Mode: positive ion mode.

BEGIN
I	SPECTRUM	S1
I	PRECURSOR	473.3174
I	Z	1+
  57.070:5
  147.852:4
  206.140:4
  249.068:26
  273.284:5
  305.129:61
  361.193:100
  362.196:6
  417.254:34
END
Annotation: Ion C29H46O3P+, likely [M+H]+ of C29H45O3P; structure open. Class: Benzene and substituted derivatives. It comes off at 544 s.
Chance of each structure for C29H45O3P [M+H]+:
  CC(C)(C)c1ccc(OP(C)(=O)Oc2ccc(C(C)(C)C)cc2C(C)(C)C)c(C(C)(C)C)c1 (25%)
  bis(2,4-ditert-butylphenyl) methyl phosphite, COP(Oc1ccc(C(C)(C)C)cc1C(C)(C)C)Oc1ccc(C(C)(C)C)cc1C(C)(C)C (14%)
  Cc1cc(C(C)(C)C)c(OP(O)Oc2ccc(C(C)(C)C)cc2C(C)(C)C)c(C(C)(C)C)c1 (11%)
  none of these (50%)
Fragment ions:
  417.254 C25H38O3P+ (loss of C4H8)
  361.193 C21H30O3P+
  305.129 C17H22O3P+
  249.068 C13H14O3P+
  57.070 C4H9+

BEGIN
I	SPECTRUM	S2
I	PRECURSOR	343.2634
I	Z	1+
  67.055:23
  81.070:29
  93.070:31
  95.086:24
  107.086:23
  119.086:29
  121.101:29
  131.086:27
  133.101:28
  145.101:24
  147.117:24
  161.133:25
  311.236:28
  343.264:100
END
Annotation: Formula C23H34O2 ([M+H]+), rings plus double bonds: 7. No structure assigned. It comes off at 517 s.
Fragment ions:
  343.264 precursor
  311.236 C22H31O+ (loss of CH4O)
  161.133 C12H17+
  147.117 C11H15+
  145.101 C11H13+
  133.101 C10H13+
  131.086 C10H11+
  121.101 C9H13+
  119.086 C9H11+
  107.086 C8H11+
  95.086 C7H11+
  93.070 C7H9+
  81.070 C6H9+
  67.055 C5H7+

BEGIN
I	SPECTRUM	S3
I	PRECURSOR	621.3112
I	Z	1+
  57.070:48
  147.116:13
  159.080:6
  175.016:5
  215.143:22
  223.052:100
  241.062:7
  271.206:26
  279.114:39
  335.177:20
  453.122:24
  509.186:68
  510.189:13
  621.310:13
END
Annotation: Composition C33H51O7P2+; not identified further. Class: Benzene and substituted derivatives. It comes off at 544 s.
Fragment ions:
  621.310 precursor
  509.186 C25H35O7P2+
  453.122 C21H27O7P2+
  335.177 C19H28O3P+
  279.114 C15H20O3P+
  271.206 C19H27O+
  241.062 C11H14O4P+
  223.052 C11H12O3P+
  215.143 C15H19O+
  175.016 C6H8O4P+
  159.080 C11H11O+
  147.116 C11H15+
  57.070 C4H9+

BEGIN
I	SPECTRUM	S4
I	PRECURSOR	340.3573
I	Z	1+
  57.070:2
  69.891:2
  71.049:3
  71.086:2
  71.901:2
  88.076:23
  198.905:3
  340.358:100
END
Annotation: Ion C22H46NO+, likely [M+H]+ of C22H45NO; structure open. It comes off at 556 s.
Chance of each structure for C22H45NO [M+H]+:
  N-octadecylbutanamide, CCCCCCCCCCCCCCCCCCNC(=O)CCC (47%)
  2-methyl-N-octadecylpropanamide, CCCCCCCCCCCCCCCCCCNC(=O)C(C)C (4%)
  none of these (49%)
Fragment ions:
  340.358 precursor
  88.076 C4H10NO+
  71.086 C5H11+
  71.049 C4H7O+
  57.070 C4H9+
